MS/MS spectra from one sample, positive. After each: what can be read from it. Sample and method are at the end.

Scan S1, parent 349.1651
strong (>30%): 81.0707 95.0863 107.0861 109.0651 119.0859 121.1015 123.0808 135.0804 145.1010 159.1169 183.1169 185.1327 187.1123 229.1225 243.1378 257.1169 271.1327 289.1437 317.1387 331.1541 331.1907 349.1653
The ion is C19H25O6+. Retention 9.0 min.
Annotated peaks: m/z 81.0707 C6H9+; m/z 95.0863 C7H11+; m/z 107.0861 C8H11+; m/z 109.0651 C7H9O+; m/z 119.0859 C9H11+; m/z 135.0804 C9H11O+; m/z 145.1010 C11H13+; m/z 159.1169 C12H15+; m/z 183.1169 C14H15+; m/z 185.1327 C14H17+; m/z 187.1123 C13H15O+; m/z 229.1225 C15H17O2+; m/z 243.1378 C16H19O2+; m/z 257.1169 C16H17O3+ (loss of C3H8O3); m/z 271.1327 C17H19O3+ (loss of C2H6O3); m/z 289.1437 C17H21O4+ (loss of C2H4O2); m/z 317.1387 C18H21O5+ (loss of CH4O); m/z 331.1541 C19H23O5+ (loss of H2O); m/z 349.1653 C19H25O6+ (precursor)

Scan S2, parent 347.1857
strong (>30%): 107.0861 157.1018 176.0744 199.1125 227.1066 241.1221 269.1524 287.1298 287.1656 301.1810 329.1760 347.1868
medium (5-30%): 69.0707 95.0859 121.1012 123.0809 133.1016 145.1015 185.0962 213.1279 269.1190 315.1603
The ion is C20H27O5+. Retention 9.0 min.
Annotated peaks: m/z 69.0707 C5H9+; m/z 95.0859 C7H11+; m/z 107.0861 C8H11+; m/z 145.1015 C11H13+; m/z 157.1018 C12H13+; m/z 185.0962 C13H13O+; m/z 199.1125 C14H15O+; m/z 213.1279 C15H17O+; m/z 227.1066 C15H15O2+; m/z 241.1221 C16H17O2+; m/z 269.1190 C17H17O3+ (loss of C3H10O2); m/z 287.1298 C17H19O4+ (loss of C3H8O); m/z 287.1656 C18H23O3+ (loss of C2H4O2); m/z 301.1810 C19H25O3+ (loss of CH2O2); m/z 315.1603 C19H23O4+ (loss of CH4O); m/z 329.1760 C20H25O4+ (loss of H2O); m/z 347.1868 C20H27O5+ (precursor)

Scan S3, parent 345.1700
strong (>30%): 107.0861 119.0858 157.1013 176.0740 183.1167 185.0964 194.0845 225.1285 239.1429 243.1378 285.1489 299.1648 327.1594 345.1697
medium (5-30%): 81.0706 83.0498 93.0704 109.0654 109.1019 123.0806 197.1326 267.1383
The ion is C20H25O5+. Retention 9.1 min.
Annotated peaks: m/z 81.0706 C6H9+; m/z 83.0498 C5H7O+; m/z 93.0704 C7H9+; m/z 107.0861 C8H11+; m/z 109.0654 C7H9O+; m/z 109.1019 C8H13+; m/z 119.0858 C9H11+; m/z 157.1013 C12H13+; m/z 183.1167 C14H15+; m/z 185.0964 C13H13O+; m/z 197.1326 C15H17+; m/z 225.1285 C16H17O+; m/z 239.1429 C17H19O+; m/z 243.1378 C16H19O2+; m/z 267.1383 C18H19O2+ (loss of C2H6O3); m/z 285.1489 C18H21O3+ (loss of C2H4O2); m/z 299.1648 C19H23O3+ (loss of CH2O2); m/z 327.1594 C20H23O4+ (loss of H2O); m/z 345.1697 C20H25O5+ (precursor)

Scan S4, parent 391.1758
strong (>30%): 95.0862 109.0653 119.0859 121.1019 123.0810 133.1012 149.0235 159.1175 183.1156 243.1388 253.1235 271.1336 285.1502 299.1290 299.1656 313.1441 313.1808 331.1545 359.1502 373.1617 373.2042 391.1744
Best ion formula, uncertain: C21H27O7+. Retention 9.1 min.
Annotated peaks: m/z 95.0862 C7H11+; m/z 109.0653 C7H9O+; m/z 119.0859 C9H11+; m/z 149.0235 C8H5O3+; m/z 159.1175 C12H15+; m/z 243.1388 C16H19O2+; m/z 253.1235 C17H17O2+; m/z 271.1336 C17H19O3+; m/z 285.1502 C18H21O3+; m/z 299.1290 C18H19O4+ (loss of C3H8O3); m/z 299.1656 C19H23O3+ (loss of C2H4O4); m/z 313.1441 C19H21O4+ (loss of C2H6O3); m/z 313.1808 C20H25O3+ (loss of CH2O4); m/z 331.1545 C19H23O5+ (loss of C2H4O2); m/z 359.1502 C20H23O6+ (loss of CH4O); m/z 391.1744 C21H27O7+ (precursor)

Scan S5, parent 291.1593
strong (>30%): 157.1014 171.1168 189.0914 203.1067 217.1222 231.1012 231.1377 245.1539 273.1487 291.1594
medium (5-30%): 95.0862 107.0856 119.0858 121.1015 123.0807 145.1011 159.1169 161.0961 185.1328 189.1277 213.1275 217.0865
The ion is C17H23O4+. Retention 9.1 min.
Annotated peaks: m/z 95.0862 C7H11+; m/z 107.0856 C8H11+; m/z 119.0858 C9H11+; m/z 145.1011 C11H13+; m/z 157.1014 C12H13+; m/z 159.1169 C12H15+; m/z 161.0961 C11H13O+; m/z 171.1168 C13H15+; m/z 185.1328 C14H17+; m/z 189.0914 C12H13O2+; m/z 189.1277 C13H17O+; m/z 203.1067 C13H15O2+ (loss of C4H8O2); m/z 213.1275 C15H17O+ (loss of C2H6O3); m/z 217.0865 C13H13O3+ (loss of C4H10O); m/z 217.1222 C14H17O2+ (loss of C3H6O2); m/z 231.1012 C14H15O3+ (loss of C3H8O); m/z 231.1377 C15H19O2+ (loss of C2H4O2); m/z 245.1539 C16H21O2+ (loss of CH2O2); m/z 273.1487 C17H21O3+ (loss of H2O); m/z 291.1594 C17H23O4+ (precursor)

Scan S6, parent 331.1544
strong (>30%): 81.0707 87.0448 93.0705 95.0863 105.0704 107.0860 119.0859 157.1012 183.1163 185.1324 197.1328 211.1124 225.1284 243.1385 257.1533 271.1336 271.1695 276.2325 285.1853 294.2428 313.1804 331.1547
The ion is C19H23O5+. Retention 9.1 min.
Annotated peaks: m/z 81.0707 C6H9+; m/z 87.0448 C4H7O2+; m/z 93.0705 C7H9+; m/z 95.0863 C7H11+; m/z 105.0704 C8H9+; m/z 107.0860 C8H11+; m/z 119.0859 C9H11+; m/z 157.1012 C12H13+; m/z 185.1324 C14H17+; m/z 197.1328 C15H17+; m/z 211.1124 C15H15O+; m/z 225.1284 C16H17O+; m/z 243.1385 C16H19O2+ (loss of C3H4O3); m/z 257.1533 C17H21O2+ (loss of C2H2O3); m/z 271.1336 C17H19O3+ (loss of C2H4O2); m/z 331.1547 C19H23O5+ (precursor)

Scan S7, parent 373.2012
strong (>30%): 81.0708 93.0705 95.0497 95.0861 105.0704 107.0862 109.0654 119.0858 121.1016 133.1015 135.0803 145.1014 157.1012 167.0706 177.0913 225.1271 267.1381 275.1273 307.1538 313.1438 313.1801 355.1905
Not annotated. Retention 9.1 min.

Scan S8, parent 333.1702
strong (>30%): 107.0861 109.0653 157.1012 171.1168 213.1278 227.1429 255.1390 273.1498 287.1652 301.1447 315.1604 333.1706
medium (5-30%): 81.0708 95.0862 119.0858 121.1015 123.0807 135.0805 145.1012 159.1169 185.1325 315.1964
The ion is C19H25O5+. Retention 9.1 min.
Annotated peaks: m/z 81.0708 C6H9+; m/z 95.0862 C7H11+; m/z 107.0861 C8H11+; m/z 109.0653 C7H9O+; m/z 119.0858 C9H11+; m/z 135.0805 C9H11O+; m/z 145.1012 C11H13+; m/z 157.1012 C12H13+; m/z 159.1169 C12H15+; m/z 171.1168 C13H15+; m/z 185.1325 C14H17+; m/z 213.1278 C15H17O+; m/z 227.1429 C16H19O+; m/z 255.1390 C17H19O2+ (loss of C2H6O3); m/z 273.1498 C17H21O3+ (loss of C2H4O2); m/z 287.1652 C18H23O3+ (loss of CH2O2); m/z 301.1447 C18H21O4+ (loss of CH4O); m/z 315.1604 C19H23O4+ (loss of H2O); m/z 333.1706 C19H25O5+ (precursor)

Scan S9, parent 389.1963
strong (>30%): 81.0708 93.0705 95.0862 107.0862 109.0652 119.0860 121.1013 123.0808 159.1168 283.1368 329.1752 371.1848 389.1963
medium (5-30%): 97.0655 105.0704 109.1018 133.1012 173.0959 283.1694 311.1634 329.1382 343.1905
The ion is C22H29O6+. Retention 9.1 min.
Annotated peaks: m/z 81.0708 C6H9+; m/z 93.0705 C7H9+; m/z 95.0862 C7H11+; m/z 97.0655 C6H9O+; m/z 105.0704 C8H9+; m/z 107.0862 C8H11+; m/z 109.0652 C7H9O+; m/z 109.1018 C8H13+; m/z 119.0860 C9H11+; m/z 159.1168 C12H15+; m/z 173.0959 C12H13O+; m/z 283.1694 C19H23O2+; m/z 329.1382 C19H21O5+ (loss of C3H8O); m/z 329.1752 C20H25O4+ (loss of C2H4O2); m/z 343.1905 C21H27O4+ (loss of CH2O2); m/z 371.1848 C22H27O5+ (loss of H2O); m/z 389.1963 C22H29O6+ (precursor)

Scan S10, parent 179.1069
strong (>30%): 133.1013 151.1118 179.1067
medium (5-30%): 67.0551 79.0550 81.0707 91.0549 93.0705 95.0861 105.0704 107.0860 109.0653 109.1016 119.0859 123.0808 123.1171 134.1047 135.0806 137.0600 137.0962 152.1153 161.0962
The ion is C11H15O2+. Retention 9.1 min.
Annotated peaks: m/z 67.0551 C5H7+; m/z 79.0550 C6H7+; m/z 81.0707 C6H9+ (loss of C5H6O2); m/z 91.0549 C7H7+ (loss of C4H8O2); m/z 93.0705 C7H9+ (loss of C4H6O2); m/z 95.0861 C7H11+ (loss of C4H4O2); m/z 105.0704 C8H9+ (loss of C3H6O2); m/z 107.0860 C8H11+ (loss of C3H4O2); m/z 109.0653 C7H9O+ (loss of C4H6O); m/z 109.1016 C8H13+ (loss of C3H2O2); m/z 119.0859 C9H11+ (loss of C2H4O2); m/z 123.1171 C9H15+ (loss of C2O2); m/z 135.0806 C9H11O+ (loss of C2H4O); m/z 137.0600 C8H9O2+ (loss of C3H6); m/z 137.0962 C9H13O+ (loss of C2H2O); m/z 151.1118 C10H15O+ (loss of CO); m/z 161.0962 C11H13O+ (loss of H2O); m/z 179.1067 C11H15O2+ (precursor)

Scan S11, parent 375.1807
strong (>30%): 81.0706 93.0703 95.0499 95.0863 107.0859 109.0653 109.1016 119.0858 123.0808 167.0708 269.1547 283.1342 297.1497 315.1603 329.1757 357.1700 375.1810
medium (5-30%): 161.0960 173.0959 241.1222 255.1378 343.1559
The ion is C21H27O6+. Retention 9.1 min.
Annotated peaks: m/z 81.0706 C6H9+; m/z 93.0703 C7H9+; m/z 95.0499 C6H7O+; m/z 95.0863 C7H11+; m/z 107.0859 C8H11+; m/z 109.0653 C7H9O+; m/z 109.1016 C8H13+; m/z 119.0858 C9H11+; m/z 161.0960 C11H13O+; m/z 167.0708 C9H11O3+; m/z 173.0959 C12H13O+; m/z 241.1222 C16H17O2+; m/z 255.1378 C17H19O2+; m/z 269.1547 C18H21O2+; m/z 283.1342 C18H19O3+ (loss of C3H8O3); m/z 297.1497 C19H21O3+ (loss of C2H6O3); m/z 315.1603 C19H23O4+ (loss of C2H4O2); m/z 329.1757 C20H25O4+ (loss of CH2O2); m/z 343.1559 C20H23O5+ (loss of CH4O); m/z 357.1700 C21H25O5+ (loss of H2O); m/z 375.1810 C21H27O6+ (precursor)

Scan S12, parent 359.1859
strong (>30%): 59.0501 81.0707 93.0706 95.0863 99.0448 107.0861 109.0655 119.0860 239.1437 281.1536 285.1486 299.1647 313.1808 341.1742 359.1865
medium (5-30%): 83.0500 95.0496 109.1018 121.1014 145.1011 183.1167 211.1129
The ion is C21H27O5+. Retention 9.1 min.
Annotated peaks: m/z 59.0501 C3H7O+; m/z 81.0707 C6H9+; m/z 83.0500 C5H7O+; m/z 93.0706 C7H9+; m/z 95.0496 C6H7O+; m/z 95.0863 C7H11+; m/z 99.0448 C5H7O2+; m/z 107.0861 C8H11+; m/z 109.0655 C7H9O+; m/z 109.1018 C8H13+; m/z 119.0860 C9H11+; m/z 145.1011 C11H13+; m/z 183.1167 C14H15+; m/z 211.1129 C15H15O+; m/z 239.1437 C17H19O+; m/z 281.1536 C19H21O2+ (loss of C2H6O3); m/z 285.1486 C18H21O3+ (loss of C3H6O2); m/z 299.1647 C19H23O3+ (loss of C2H4O2); m/z 313.1808 C20H25O3+ (loss of CH2O2); m/z 341.1742 C21H25O4+ (loss of H2O); m/z 359.1865 C21H27O5+ (precursor)

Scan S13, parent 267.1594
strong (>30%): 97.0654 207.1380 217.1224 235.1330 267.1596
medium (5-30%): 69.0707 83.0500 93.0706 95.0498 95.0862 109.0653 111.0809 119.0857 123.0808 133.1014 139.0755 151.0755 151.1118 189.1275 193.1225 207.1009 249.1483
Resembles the [M+H]+ spectrum of Methyl jasmonate (CCC=CCC1C(=O)CCC1CC(=O)OC, m/z 225.1485); the precursor differs by +C2H2O. That gives C15H22O4 ([M+H]+). The link is tentative. Retention 9.1 min.
Annotated peaks: m/z 69.0707 C5H9+; m/z 83.0500 C5H7O+; m/z 93.0706 C7H9+; m/z 95.0498 C6H7O+; m/z 95.0862 C7H11+; m/z 97.0654 C6H9O+; m/z 109.0653 C7H9O+; m/z 111.0809 C7H11O+; m/z 119.0857 C9H11+; m/z 139.0755 C8H11O2+; m/z 151.0755 C9H11O2+; m/z 151.1118 C10H15O+; m/z 189.1275 C13H17O+ (loss of C2H6O3); m/z 193.1225 C12H17O2+ (loss of C3H6O2); m/z 207.1380 C13H19O2+ (loss of C2H4O2); m/z 217.1224 C14H17O2+ (loss of CH6O2); m/z 235.1330 C14H19O3+ (loss of CH4O); m/z 249.1483 C15H21O3+ (loss of H2O); m/z 267.1596 C15H23O4+ (precursor)

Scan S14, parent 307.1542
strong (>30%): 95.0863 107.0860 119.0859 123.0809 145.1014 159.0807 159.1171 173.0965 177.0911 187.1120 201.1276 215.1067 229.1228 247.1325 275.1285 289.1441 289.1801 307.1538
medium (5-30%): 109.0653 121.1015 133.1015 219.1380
The ion is C17H23O5+. Retention 9.1 min.
Annotated peaks: m/z 95.0863 C7H11+; m/z 107.0860 C8H11+; m/z 109.0653 C7H9O+; m/z 119.0859 C9H11+; m/z 145.1014 C11H13+; m/z 159.0807 C11H11O+; m/z 159.1171 C12H15+; m/z 173.0965 C12H13O+; m/z 177.0911 C11H13O2+; m/z 187.1120 C13H15O+; m/z 201.1276 C14H17O+; m/z 215.1067 C14H15O2+ (loss of C3H8O3); m/z 219.1380 C14H19O2+ (loss of C3H4O3); m/z 229.1228 C15H17O2+ (loss of C2H6O3); m/z 247.1325 C15H19O3+ (loss of C2H4O2); m/z 275.1285 C16H19O4+ (loss of CH4O); m/z 289.1441 C17H21O4+ (loss of H2O); m/z 307.1538 C17H23O5+ (precursor)

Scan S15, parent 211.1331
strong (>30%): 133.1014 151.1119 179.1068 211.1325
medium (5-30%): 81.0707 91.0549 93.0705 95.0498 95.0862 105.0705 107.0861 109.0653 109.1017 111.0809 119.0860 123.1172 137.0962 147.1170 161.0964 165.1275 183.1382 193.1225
The ion is C12H19O3+. Retention 9.2 min.
Annotated peaks: m/z 81.0707 C6H9+; m/z 91.0549 C7H7+; m/z 93.0705 C7H9+; m/z 95.0498 C6H7O+; m/z 95.0862 C7H11+; m/z 105.0705 C8H9+; m/z 107.0861 C8H11+; m/z 109.0653 C7H9O+; m/z 109.1017 C8H13+; m/z 111.0809 C7H11O+; m/z 119.0860 C9H11+ (loss of C3H8O3); m/z 123.1172 C9H15+ (loss of C3H4O3); m/z 137.0962 C9H13O+ (loss of C3H6O2); m/z 147.1170 C11H15+ (loss of CH2O2 + H2O); m/z 151.1119 C10H15O+ (loss of C2H4O2); m/z 161.0964 C11H13O+ (loss of CH6O2); m/z 165.1275 C11H17O+ (loss of CH2O2); m/z 179.1068 C11H15O2+ (loss of CH4O); m/z 183.1382 C11H19O2+ (loss of CO); m/z 193.1225 C12H17O2+ (loss of H2O); m/z 211.1325 C12H19O3+ (precursor)

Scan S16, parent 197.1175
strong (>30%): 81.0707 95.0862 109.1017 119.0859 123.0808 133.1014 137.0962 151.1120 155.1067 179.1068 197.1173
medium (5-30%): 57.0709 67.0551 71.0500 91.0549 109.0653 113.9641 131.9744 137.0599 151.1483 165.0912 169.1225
The ion is C11H17O3+. Retention 9.2 min.
Annotated peaks: m/z 57.0709 C4H9+; m/z 67.0551 C5H7+; m/z 71.0500 C4H7O+; m/z 81.0707 C6H9+; m/z 91.0549 C7H7+; m/z 95.0862 C7H11+; m/z 109.0653 C7H9O+ (loss of C4H8O2); m/z 109.1017 C8H13+ (loss of C3H4O3); m/z 119.0859 C9H11+ (loss of C2H6O3); m/z 137.0599 C8H9O2+ (loss of C3H8O); m/z 137.0962 C9H13O+ (loss of C2H4O2); m/z 151.1120 C10H15O+ (loss of CH2O2); m/z 155.1067 C9H15O2+ (loss of C2H2O); m/z 165.0912 C10H13O2+ (loss of CH4O); m/z 169.1225 C10H17O2+ (loss of CO); m/z 179.1068 C11H15O2+ (loss of H2O); m/z 197.1173 C11H17O3+ (precursor)

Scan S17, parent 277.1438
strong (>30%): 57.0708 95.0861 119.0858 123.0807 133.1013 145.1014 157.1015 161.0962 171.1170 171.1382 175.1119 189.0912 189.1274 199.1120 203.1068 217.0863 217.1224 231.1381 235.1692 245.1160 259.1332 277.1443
The ion is C16H21O4+. Retention 9.2 min.
Annotated peaks: m/z 57.0708 C4H9+; m/z 95.0861 C7H11+; m/z 119.0858 C9H11+; m/z 145.1014 C11H13+; m/z 157.1015 C12H13+; m/z 161.0962 C11H13O+; m/z 171.1170 C13H15+; m/z 175.1119 C12H15O+; m/z 189.0912 C12H13O2+ (loss of C4H8O2); m/z 189.1274 C13H17O+ (loss of C3H4O3); m/z 199.1120 C14H15O+ (loss of C2H6O3); m/z 203.1068 C13H15O2+ (loss of C3H6O2); m/z 217.0863 C13H13O3+ (loss of C3H8O); m/z 217.1224 C14H17O2+ (loss of C2H4O2); m/z 231.1381 C15H19O2+ (loss of CH2O2); m/z 259.1332 C16H19O3+ (loss of H2O); m/z 277.1443 C16H21O4+ (precursor)

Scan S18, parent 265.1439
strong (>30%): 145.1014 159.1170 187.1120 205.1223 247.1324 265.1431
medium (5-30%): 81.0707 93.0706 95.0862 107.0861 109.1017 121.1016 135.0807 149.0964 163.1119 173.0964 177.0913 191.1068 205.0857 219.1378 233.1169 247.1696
The ion is C15H21O4+. Retention 9.2 min.
Annotated peaks: m/z 81.0707 C6H9+; m/z 93.0706 C7H9+; m/z 95.0862 C7H11+; m/z 107.0861 C8H11+; m/z 109.1017 C8H13+; m/z 135.0807 C9H11O+; m/z 145.1014 C11H13+; m/z 149.0964 C10H13O+; m/z 159.1170 C12H15+; m/z 163.1119 C11H15O+; m/z 173.0964 C12H13O+ (loss of C3H8O3); m/z 177.0913 C11H13O2+ (loss of C4H8O2); m/z 187.1120 C13H15O+ (loss of C2H6O3); m/z 191.1068 C12H15O2+ (loss of C3H6O2); m/z 205.0857 C12H13O3+ (loss of C3H8O); m/z 205.1223 C13H17O2+ (loss of C2H4O2); m/z 219.1378 C14H19O2+ (loss of CH2O2); m/z 233.1169 C14H17O3+ (loss of CH4O); m/z 265.1431 C15H21O4+ (precursor)

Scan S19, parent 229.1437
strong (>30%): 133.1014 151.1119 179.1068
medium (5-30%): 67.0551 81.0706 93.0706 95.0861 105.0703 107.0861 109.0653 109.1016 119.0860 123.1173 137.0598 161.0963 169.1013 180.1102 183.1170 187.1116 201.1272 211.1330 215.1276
Ion C12H21O4+, likely [M+H]+ of C12H20O4; structure open. Retention 9.2 min.
Annotated peaks: m/z 67.0551 C5H7+; m/z 81.0706 C6H9+; m/z 93.0706 C7H9+; m/z 95.0861 C7H11+; m/z 105.0703 C8H9+; m/z 107.0861 C8H11+; m/z 109.0653 C7H9O+; m/z 109.1016 C8H13+; m/z 119.0860 C9H11+; m/z 123.1173 C9H15+; m/z 151.1119 C10H15O+ (loss of C2H6O3); m/z 161.0963 C11H13O+ (loss of CH8O3); m/z 179.1068 C11H15O2+ (loss of CH6O2); m/z 211.1330 C12H19O3+ (loss of H2O); m/z 215.1276 C11H19O4+ (loss of CH2)

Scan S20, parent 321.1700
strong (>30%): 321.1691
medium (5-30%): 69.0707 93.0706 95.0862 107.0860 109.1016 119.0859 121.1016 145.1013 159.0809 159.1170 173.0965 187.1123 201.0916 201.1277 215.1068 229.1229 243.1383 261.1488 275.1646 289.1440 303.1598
The ion is C18H25O5+. Retention 9.2 min.
Annotated peaks: m/z 69.0707 C5H9+; m/z 93.0706 C7H9+; m/z 95.0862 C7H11+; m/z 107.0860 C8H11+; m/z 109.1016 C8H13+; m/z 119.0859 C9H11+; m/z 145.1013 C11H13+; m/z 159.0809 C11H11O+; m/z 159.1170 C12H15+; m/z 173.0965 C12H13O+; m/z 187.1123 C13H15O+; m/z 201.0916 C13H13O2+; m/z 201.1277 C14H17O+; m/z 215.1068 C14H15O2+; m/z 229.1229 C15H17O2+ (loss of C3H8O3); m/z 243.1383 C16H19O2+ (loss of C2H6O3); m/z 261.1488 C16H21O3+ (loss of C2H4O2); m/z 275.1646 C17H23O3+ (loss of CH2O2); m/z 289.1440 C17H21O4+ (loss of CH4O); m/z 303.1598 C18H23O4+ (loss of H2O); m/z 321.1691 C18H25O5+ (precursor)

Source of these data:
Source given for the study: environmental samples
Method: laboratory 12
Extract: PPL solid-phase extraction
Material: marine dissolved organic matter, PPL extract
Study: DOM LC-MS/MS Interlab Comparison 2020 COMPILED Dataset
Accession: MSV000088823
